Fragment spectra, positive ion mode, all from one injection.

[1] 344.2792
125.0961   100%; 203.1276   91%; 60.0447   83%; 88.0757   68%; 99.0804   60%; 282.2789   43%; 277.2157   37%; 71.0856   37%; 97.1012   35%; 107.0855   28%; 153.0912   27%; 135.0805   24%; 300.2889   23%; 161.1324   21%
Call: Composition C19H38NO4+; not identified further. Observed at 6.0 min.

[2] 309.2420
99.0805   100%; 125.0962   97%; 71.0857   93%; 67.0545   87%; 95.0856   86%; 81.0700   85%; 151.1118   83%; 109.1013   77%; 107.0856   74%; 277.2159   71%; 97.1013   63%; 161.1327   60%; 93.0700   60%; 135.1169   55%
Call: Composition C19H33O3+; not identified further. Observed at 6.0 min.

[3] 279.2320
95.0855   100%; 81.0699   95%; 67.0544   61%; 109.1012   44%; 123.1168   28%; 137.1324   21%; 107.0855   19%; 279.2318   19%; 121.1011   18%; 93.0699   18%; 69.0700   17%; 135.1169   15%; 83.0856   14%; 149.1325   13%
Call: Composition C18H31O2+; not identified further. Likely class: Fatty Acyls. Observed at 6.1 min.

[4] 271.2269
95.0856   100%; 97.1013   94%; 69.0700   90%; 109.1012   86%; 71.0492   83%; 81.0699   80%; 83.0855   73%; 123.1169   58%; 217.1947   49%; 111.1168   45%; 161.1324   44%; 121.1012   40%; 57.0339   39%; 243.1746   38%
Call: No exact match. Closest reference: FA 18:2;O ([M+H]+ 297.2424), shifted by -26.0157 (-C2H2). Ion C16H31O3+, neutral C16H30O3. Likely change: C2H2 fewer. The scaffold is a hypothesis. Observed at 6.1 min.

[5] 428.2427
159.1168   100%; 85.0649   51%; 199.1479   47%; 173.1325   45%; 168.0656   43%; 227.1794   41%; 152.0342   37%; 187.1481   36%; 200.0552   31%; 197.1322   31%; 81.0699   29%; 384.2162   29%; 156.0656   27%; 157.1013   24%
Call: Composition C25H34NO5+; not identified further. Observed at 6.2 min.

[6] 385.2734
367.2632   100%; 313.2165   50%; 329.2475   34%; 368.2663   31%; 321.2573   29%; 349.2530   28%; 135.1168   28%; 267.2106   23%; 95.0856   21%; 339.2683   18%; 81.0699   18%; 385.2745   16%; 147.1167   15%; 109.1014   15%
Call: Composition C25H37O3+; not identified further. Observed at 6.2 min.

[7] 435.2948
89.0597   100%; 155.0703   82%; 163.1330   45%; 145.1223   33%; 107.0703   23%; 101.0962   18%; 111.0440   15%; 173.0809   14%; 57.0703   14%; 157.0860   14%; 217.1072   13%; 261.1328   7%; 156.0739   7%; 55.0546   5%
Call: [M+H]+ of Bis[2-(2-butoxyethoxy)ethyl] hexandioate (C22H42O8); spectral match. CCCCOCCOCCOC(=O)CCCCC(=O)OCCOCCOCCCC No standard was run, so an isomer is possible. Observed at 6.2 min.

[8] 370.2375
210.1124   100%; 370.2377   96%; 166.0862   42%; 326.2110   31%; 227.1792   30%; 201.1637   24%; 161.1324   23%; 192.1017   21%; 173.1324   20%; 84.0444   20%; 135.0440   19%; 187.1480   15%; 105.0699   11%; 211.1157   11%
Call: Composition C23H32NO3+; not identified further. Observed at 6.2 min.

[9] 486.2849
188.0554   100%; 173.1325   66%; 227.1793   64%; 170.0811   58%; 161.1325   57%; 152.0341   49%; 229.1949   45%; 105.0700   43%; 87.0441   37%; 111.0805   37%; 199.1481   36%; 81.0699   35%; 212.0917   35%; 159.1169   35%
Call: C28H40NO6+; most likely C28H39NO6 as [M+H]+. No structure assigned. Observed at 6.2 min.

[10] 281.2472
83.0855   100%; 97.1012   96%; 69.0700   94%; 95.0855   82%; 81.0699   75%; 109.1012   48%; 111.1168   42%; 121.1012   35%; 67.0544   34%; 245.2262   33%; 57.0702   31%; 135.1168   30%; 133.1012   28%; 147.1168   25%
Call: Composition C18H33O2+; not identified further. Likely class: Fatty Acyls. Observed at 6.2 min.

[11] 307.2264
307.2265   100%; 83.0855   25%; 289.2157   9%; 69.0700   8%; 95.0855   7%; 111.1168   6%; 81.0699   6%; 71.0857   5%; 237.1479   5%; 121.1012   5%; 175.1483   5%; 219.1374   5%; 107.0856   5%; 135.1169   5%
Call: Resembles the [M+H-H2O]+ spectrum of FA 18:2;O (m/z 279.2319); the precursor differs by +CO. Ion formula C19H31O3+. The scaffold is a hypothesis. Observed at 6.2 min.

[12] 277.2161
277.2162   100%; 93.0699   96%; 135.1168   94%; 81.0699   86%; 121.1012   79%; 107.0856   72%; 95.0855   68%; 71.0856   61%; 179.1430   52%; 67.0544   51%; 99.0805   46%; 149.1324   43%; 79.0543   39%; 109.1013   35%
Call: Composition C18H29O2+; not identified further. Observed at 6.3 min.

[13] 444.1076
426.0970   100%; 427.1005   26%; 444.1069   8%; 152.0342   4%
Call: C25H18NO7+; most likely C25H17NO7 as [M+H]+. No structure assigned. Observed at 6.3 min.
Ranked candidates for C25H17NO7 [M+H]+: COc1ccc2c3c(n(-c4ccc(O)c(C(=O)O)c4)c(=O)c2c1OC)-c1ccccc1C3=O: 0.35 | other: 0.65

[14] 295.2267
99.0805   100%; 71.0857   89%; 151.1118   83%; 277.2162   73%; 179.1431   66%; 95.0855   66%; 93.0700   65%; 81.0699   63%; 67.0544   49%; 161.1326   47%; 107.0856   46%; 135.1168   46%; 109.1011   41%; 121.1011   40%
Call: Composition C18H31O3+; not identified further. Observed at 6.3 min.

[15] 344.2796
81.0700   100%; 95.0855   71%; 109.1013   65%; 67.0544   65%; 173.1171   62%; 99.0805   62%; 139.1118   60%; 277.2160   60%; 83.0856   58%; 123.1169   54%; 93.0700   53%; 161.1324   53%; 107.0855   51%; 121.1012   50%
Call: Composition C19H38NO4+; not identified further. Observed at 6.3 min.

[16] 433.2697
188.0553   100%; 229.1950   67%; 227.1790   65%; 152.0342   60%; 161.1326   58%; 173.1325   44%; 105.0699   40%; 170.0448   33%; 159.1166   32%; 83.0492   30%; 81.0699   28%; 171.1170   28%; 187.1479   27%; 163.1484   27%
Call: C24H37N2O5+; most likely C24H33NO5 as [M+NH4]+. No structure assigned. Observed at 6.4 min.

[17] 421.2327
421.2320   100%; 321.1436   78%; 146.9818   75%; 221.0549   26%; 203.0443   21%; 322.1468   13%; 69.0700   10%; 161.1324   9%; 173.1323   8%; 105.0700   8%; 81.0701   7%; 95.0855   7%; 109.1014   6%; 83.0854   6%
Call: C18H39NaO7P+; most likely C18H39O7P as [M+Na]+. No structure assigned. Likely class: Organic phosphoric acids and derivatives. Observed at 6.4 min.
Ranked candidates for C18H39O7P [M+Na]+: Tri(butoxyethyl)phosphate, CCCCOCCOP(=O)(OCCOCCCC)OCCOCCCC: 0.16 | other: 0.84

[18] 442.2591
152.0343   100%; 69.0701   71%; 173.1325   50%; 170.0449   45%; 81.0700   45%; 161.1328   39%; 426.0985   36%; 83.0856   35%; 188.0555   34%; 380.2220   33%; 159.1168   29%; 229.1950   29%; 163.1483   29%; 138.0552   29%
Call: C26H36NO5+; most likely C26H35NO5 as [M+H]+. No structure assigned. Observed at 6.4 min.

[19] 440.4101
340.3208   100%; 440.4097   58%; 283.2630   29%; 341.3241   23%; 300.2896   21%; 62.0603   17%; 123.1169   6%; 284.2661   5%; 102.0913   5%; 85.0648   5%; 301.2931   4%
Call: C27H54NO3+; most likely C27H53NO3 as [M+H]+. No structure assigned. Likely class: Fatty Acyls. Observed at 6.5 min.
Ranked candidates for C27H53NO3 [M+H]+: CCCCCCCCCCCCCCCC(=O)OCCN1C(C)(C)CC(O)CC1(C)C (in silico): 0.20 | other: 0.80

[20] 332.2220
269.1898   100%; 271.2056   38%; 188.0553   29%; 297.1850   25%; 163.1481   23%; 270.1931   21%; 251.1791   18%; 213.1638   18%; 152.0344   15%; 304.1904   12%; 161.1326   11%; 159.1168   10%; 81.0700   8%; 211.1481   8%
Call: C20H30NO3+; most likely C20H26O3 as [M+NH4]+. No structure assigned. Observed at 6.6 min.
Ranked candidates for C20H26O3 [M+NH4]+: Momilactone A, C=CC1(C)CCC2C(=CC3OC(=O)C4(C)C(=O)CCC2(C)C34)C1: 0.26 | other: 0.74

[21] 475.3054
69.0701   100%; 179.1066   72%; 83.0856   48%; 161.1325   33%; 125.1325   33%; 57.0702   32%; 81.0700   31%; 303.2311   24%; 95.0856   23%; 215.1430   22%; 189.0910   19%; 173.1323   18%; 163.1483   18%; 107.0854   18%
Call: Level 4: C28H43O6+. Observed at 6.6 min.

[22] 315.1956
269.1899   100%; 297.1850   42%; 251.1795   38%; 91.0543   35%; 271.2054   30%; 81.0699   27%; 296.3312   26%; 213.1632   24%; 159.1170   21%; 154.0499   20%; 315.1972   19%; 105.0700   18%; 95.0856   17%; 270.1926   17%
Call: Composition C20H27O3+; not identified further. Observed at 6.6 min.

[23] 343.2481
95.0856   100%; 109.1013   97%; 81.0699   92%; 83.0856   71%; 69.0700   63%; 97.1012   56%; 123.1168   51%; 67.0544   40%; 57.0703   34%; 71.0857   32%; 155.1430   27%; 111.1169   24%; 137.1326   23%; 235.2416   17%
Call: Composition C19H35O5+; not identified further. Observed at 6.6 min.

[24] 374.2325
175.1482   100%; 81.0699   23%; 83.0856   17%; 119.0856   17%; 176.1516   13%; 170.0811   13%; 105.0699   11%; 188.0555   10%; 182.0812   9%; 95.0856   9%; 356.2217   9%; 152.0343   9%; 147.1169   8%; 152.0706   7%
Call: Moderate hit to Equisetin, C1(=O)C(=C(O)C2(C)C(C=CC)C=CC3CC(C)CCC32)C(=O)N(C)C1CO; C22H31NO4 as [M+H]+. The formula is firmer than the structure. Class: Organoheterocyclic compounds / Pyrrolidines. Observed at 6.7 min.

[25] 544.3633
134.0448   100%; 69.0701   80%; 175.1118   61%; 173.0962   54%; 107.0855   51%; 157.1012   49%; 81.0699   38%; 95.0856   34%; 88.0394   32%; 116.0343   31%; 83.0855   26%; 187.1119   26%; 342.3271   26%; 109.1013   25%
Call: Composition C32H50NO6+; not identified further. Observed at 6.7 min.

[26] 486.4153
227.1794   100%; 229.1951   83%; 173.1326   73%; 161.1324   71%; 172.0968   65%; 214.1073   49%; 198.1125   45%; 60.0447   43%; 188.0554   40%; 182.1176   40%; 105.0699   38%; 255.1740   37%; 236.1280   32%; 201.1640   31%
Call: Formula only (level 4): ion C28H56NO5+; adduct uncertain. Observed at 6.7 min.

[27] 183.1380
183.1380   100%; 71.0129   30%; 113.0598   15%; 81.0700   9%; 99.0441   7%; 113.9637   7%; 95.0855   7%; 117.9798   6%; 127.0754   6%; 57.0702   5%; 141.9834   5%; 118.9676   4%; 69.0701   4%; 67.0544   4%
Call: Composition C11H19O2+; not identified further. Possibly formed in the source. Observed at 6.7 min.

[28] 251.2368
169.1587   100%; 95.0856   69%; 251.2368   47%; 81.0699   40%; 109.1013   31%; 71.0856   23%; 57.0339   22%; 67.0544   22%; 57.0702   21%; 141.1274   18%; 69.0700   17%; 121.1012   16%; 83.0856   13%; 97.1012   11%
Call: Composition C17H31O+; not identified further. Likely class: Organooxygen compounds. Observed at 6.7 min.

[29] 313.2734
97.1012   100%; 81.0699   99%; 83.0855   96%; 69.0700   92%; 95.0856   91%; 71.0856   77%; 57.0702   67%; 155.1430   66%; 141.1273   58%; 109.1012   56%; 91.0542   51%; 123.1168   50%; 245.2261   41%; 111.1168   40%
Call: Composition C19H37O3+; not identified further. Likely class: Fatty Acyls. Observed at 6.8 min.

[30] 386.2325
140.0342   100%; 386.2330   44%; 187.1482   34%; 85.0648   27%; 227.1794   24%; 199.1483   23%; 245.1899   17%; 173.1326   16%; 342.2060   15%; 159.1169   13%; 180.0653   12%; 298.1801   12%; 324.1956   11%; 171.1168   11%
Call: Ion formula probably C23H32NO4+. Observed at 6.8 min.

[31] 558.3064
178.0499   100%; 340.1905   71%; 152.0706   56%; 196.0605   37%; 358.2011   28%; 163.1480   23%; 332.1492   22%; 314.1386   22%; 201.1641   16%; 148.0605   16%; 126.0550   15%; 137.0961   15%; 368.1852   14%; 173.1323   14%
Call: Ion formula probably C31H44NO8+. Observed at 6.8 min.

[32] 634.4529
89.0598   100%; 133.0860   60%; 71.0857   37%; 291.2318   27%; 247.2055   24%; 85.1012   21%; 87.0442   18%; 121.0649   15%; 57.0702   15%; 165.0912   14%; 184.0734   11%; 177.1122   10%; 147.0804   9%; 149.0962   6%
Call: [M+NH4]+ of C33H60O10. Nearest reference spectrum Nonoxynol-9, C(COCCOCCOCCO)OCCOCCOCCOCCOCCOc1ccc(CCCCCCCCC)cc1; the fit is partial, so an isomer is as likely. Belongs to Benzenoids / Phenol ethers. Observed at 6.8 min.

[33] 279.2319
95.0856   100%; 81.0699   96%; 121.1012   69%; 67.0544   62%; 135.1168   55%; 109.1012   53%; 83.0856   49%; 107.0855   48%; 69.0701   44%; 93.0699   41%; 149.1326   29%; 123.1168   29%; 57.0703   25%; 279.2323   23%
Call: Composition C18H31O2+; not identified further. Likely class: Fatty Acyls. Observed at 6.9 min.

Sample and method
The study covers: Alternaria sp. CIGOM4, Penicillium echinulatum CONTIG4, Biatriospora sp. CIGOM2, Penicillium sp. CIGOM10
MS platform: Q Exactive Plus
Extract: methanol-chloroform 1:1, defatted with hexane
Material: fungal solid rice culture extract
Title: SELECTED DEEP SEA SEDIMENT FUNGI CIGOM 20211012
